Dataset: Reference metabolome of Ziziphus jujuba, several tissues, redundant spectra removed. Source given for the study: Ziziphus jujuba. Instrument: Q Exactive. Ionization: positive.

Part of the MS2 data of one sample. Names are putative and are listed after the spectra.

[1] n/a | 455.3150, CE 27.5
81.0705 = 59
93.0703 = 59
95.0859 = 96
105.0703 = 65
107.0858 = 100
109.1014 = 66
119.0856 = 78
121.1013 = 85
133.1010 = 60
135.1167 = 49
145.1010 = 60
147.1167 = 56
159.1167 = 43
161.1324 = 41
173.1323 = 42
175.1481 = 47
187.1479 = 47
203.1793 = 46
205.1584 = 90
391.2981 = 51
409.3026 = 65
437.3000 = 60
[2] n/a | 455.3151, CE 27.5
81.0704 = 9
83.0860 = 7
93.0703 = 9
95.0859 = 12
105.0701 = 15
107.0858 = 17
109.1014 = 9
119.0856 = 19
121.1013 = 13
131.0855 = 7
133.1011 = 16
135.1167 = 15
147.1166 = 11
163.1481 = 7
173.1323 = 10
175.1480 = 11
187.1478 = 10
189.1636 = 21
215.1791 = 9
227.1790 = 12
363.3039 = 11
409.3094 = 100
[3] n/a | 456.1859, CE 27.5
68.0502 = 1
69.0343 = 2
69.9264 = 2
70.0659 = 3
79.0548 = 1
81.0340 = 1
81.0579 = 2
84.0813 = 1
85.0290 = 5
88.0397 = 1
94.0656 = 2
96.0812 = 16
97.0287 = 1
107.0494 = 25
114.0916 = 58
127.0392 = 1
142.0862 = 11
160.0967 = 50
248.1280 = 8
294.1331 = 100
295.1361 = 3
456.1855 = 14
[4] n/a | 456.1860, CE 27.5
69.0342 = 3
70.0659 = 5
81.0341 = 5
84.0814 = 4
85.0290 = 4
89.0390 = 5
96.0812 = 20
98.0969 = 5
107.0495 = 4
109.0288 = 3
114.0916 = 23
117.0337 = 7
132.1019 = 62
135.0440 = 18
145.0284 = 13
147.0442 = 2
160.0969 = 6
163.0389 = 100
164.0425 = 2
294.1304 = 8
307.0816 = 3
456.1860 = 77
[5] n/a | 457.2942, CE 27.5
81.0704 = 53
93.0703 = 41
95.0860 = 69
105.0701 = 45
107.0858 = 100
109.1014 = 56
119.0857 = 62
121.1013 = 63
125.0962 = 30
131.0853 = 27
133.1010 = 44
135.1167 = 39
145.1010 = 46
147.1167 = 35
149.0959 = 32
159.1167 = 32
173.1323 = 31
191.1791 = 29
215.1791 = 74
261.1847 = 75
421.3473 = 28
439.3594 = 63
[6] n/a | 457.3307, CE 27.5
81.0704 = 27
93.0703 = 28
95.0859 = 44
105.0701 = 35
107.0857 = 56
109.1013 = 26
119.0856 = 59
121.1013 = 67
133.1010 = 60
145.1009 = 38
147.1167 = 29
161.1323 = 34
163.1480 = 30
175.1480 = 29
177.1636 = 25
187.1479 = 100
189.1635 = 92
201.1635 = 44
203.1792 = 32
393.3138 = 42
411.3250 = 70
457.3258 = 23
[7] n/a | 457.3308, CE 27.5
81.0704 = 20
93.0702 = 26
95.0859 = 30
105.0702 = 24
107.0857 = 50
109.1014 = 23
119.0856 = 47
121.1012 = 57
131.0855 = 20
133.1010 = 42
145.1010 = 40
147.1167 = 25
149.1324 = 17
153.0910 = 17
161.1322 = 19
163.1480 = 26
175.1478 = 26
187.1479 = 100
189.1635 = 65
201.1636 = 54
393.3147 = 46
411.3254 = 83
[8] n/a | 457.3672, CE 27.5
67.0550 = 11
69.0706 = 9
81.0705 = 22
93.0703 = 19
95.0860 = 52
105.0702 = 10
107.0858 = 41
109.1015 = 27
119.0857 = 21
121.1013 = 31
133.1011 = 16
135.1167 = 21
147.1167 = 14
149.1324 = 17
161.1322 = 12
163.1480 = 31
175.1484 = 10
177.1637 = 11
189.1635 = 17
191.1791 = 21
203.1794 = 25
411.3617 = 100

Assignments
1 (455.3150): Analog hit: Asiatic Acid | CC1CCC2(C(=O)O)CCC3(C)C(=CCC4C5(C)CC(O)C(O)C(C)(CO)C5CCC43C)C2C1C | [M+H-H2O]+ | delta -16.0313 | -CH4. (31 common, 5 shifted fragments) Ion formula C29H43O4+. Treat the relationship as a lead only.
Assigned peaks: m/z 205.1584 C14H21O+; m/z 203.1793 C15H23+; m/z 187.1479 C14H19+; m/z 175.1481 C13H19+; m/z 173.1323 C13H17+; m/z 161.1324 C12H17+; m/z 159.1167 C12H15+; m/z 147.1167 C11H15+; m/z 145.1010 C11H13+; m/z 135.1167 C10H15+; m/z 133.1010 C10H13+; m/z 121.1013 C9H13+; m/z 119.0856 C9H11+; m/z 109.1014 C8H13+; m/z 107.0858 C8H11+; m/z 105.0703 C8H9+; m/z 95.0859 C7H11+; m/z 93.0703 C7H9+; m/z 81.0705 C6H9+
2 (455.3151): Ion formula C29H43O4+; adduct and structure open. Confidence 0.99.
Assigned peaks: m/z 409.3094 C28H41O2+ (CH2O2 lost); m/z 227.1790 C17H23+; m/z 215.1791 C16H23+; m/z 189.1636 C14H21+; m/z 187.1478 C14H19+; m/z 175.1480 C13H19+; m/z 173.1323 C13H17+; m/z 163.1481 C12H19+; m/z 147.1166 C11H15+; m/z 135.1167 C10H15+; m/z 133.1011 C10H13+; m/z 131.0855 C10H11+; m/z 121.1013 C9H13+; m/z 119.0856 C9H11+; m/z 109.1014 C8H13+; m/z 107.0858 C8H11+; m/z 105.0701 C8H9+; m/z 95.0859 C7H11+; m/z 93.0703 C7H9+; m/z 83.0860 C6H11+; m/z 81.0704 C6H9+
3 (456.1859): Ion formula probably C21H30NO10+.
Assigned peaks: m/z 456.1855 C21H30NO10+ (precursor); m/z 294.1331 C15H20NO5+; m/z 248.1280 C14H18NO3+; m/z 160.0967 C7H14NO3+; m/z 142.0862 C7H12NO2+; m/z 114.0916 C6H12NO+; m/z 107.0494 C7H7O+; m/z 96.0812 C6H10N+; m/z 85.0290 C4H5O2+
4 (456.1860): Ion C21H30NO10+, likely [M+H]+ of C21H29NO10; structure open. Confidence 0.85.
Assigned peaks: m/z 456.1860 C21H30NO10+ (precursor); m/z 163.0389 C9H7O3+; m/z 160.0969 C7H14NO3+; m/z 145.0284 C9H5O2+; m/z 135.0440 C8H7O2+; m/z 132.1019 C6H14NO2+; m/z 117.0337 C8H5O+; m/z 114.0916 C6H12NO+; m/z 98.0969 C6H12N+; m/z 96.0812 C6H10N+; m/z 89.0390 C7H5+; m/z 84.0814 C5H10N+; m/z 81.0341 C5H5O+; m/z 70.0659 C4H8N+
5 (457.2942): Ion formula C28H41O5+; adduct and structure open. Confidence 0.99.
Assigned peaks: m/z 261.1847 C17H25O2+; m/z 215.1791 C16H23+; m/z 191.1791 C14H23+; m/z 173.1323 C13H17+; m/z 159.1167 C12H15+; m/z 149.0959 C10H13O+; m/z 147.1167 C11H15+; m/z 145.1010 C11H13+; m/z 135.1167 C10H15+; m/z 133.1010 C10H13+; m/z 131.0853 C10H11+; m/z 125.0962 C8H13O+; m/z 121.1013 C9H13+; m/z 119.0857 C9H11+; m/z 109.1014 C8H13+; m/z 107.0858 C8H11+; m/z 105.0701 C8H9+; m/z 95.0860 C7H11+; m/z 93.0703 C7H9+; m/z 81.0704 C6H9+
6 (457.3307): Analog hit: Asiatic Acid | CC1CCC2(C(=O)O)CCC3(C)C(=CCC4C5(C)CC(O)C(O)C(C)(CO)C5CCC43C)C2C1C | [M+H-H2O]+ | delta -14.0157 | -CH2. 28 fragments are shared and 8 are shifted. Ion formula C29H45O4+. The scaffold is a hypothesis.
Assigned peaks: m/z 411.3250 C28H43O2+ (CH2O2 lost); m/z 203.1792 C15H23+; m/z 201.1635 C15H21+; m/z 189.1635 C14H21+; m/z 187.1479 C14H19+; m/z 177.1636 C13H21+; m/z 175.1480 C13H19+; m/z 163.1480 C12H19+; m/z 161.1323 C12H17+; m/z 147.1167 C11H15+; m/z 145.1009 C11H13+; m/z 133.1010 C10H13+; m/z 121.1013 C9H13+; m/z 119.0856 C9H11+; m/z 109.1013 C8H13+; m/z 107.0857 C8H11+; m/z 105.0701 C8H9+; m/z 95.0859 C7H11+; m/z 93.0703 C7H9+; m/z 81.0704 C6H9+
7 (457.3308): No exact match. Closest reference: Asiatic Acid, CC1CCC2(C(=O)O)CCC3(C)C(=CCC4C5(C)CC(O)C(O)C(C)(CO)C5CCC43C)C2C1C ([M+H-H2O]+ 471.3469), shifted by -14.0157 (-CH2). (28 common, 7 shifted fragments) Ion formula C29H45O4+. Treat the relationship as a lead only.
Assigned peaks: m/z 411.3254 C28H43O2+ (CH2O2 lost); m/z 393.3147 C28H41O+ (CH2O2 + H2O lost); m/z 201.1636 C15H21+; m/z 189.1635 C14H21+; m/z 187.1479 C14H19+; m/z 175.1478 C13H19+; m/z 163.1480 C12H19+; m/z 161.1322 C12H17+; m/z 149.1324 C11H17+; m/z 147.1167 C11H15+; m/z 145.1010 C11H13+; m/z 133.1010 C10H13+; m/z 131.0855 C10H11+; m/z 121.1012 C9H13+; m/z 119.0856 C9H11+; m/z 109.1014 C8H13+; m/z 107.0857 C8H11+; m/z 105.0702 C8H9+; m/z 95.0859 C7H11+; m/z 93.0702 C7H9+; m/z 81.0704 C6H9+
8 (457.3672): Ion C30H49O3+, likely [M+H]+ of C30H48O3; structure open. Class: Prenol lipids.
Possible structures for C30H48O3 [M+H]+ (probability): 30% Oleanolic acid, CC1(C)CCC2(C(=O)O)CCC3(C)C(=CCC4C5(C)CCC(O)C(C)(C)C5CCC43C)C2C1; 15% Ursolic acid, CC1CCC2(C(=O)O)CCC3(C)C(=CCC4C5(C)CCC(O)C(C)(C)C5CCC43C)C2C1C; 8% CC(C)=C1CCC2(C(=O)O)CCC3(C)C(CCC4C5(C)CCC(O)C(C)(C)C5CCC43C)C12; 4% 28-oxoallobetulin, CC1(C)CCC23CCC4(C)C(CCC5C6(C)CCC(O)C(C)(C)C6CCC54C)C2C1OC3=O; 3% Maprounic acid, CC1(C)CCC2(C(=O)O)CC=C3C(C)(CCC4C3(C)CCC3C(C)(C)C(O)CCC43C)C2C1; 40% none of these
Assigned peaks: m/z 411.3617 C29H47O+ (CH2O2 lost); m/z 203.1794 C15H23+; m/z 191.1791 C14H23+; m/z 189.1635 C14H21+; m/z 177.1637 C13H21+; m/z 175.1484 C13H19+; m/z 163.1480 C12H19+; m/z 161.1322 C12H17+; m/z 149.1324 C11H17+; m/z 147.1167 C11H15+; m/z 135.1167 C10H15+; m/z 133.1011 C10H13+; m/z 121.1013 C9H13+; m/z 119.0857 C9H11+; m/z 109.1015 C8H13+; m/z 107.0858 C8H11+; m/z 105.0702 C8H9+; m/z 95.0860 C7H11+; m/z 93.0703 C7H9+; m/z 81.0705 C6H9+; m/z 69.0706 C5H9+; m/z 67.0550 C5H7+
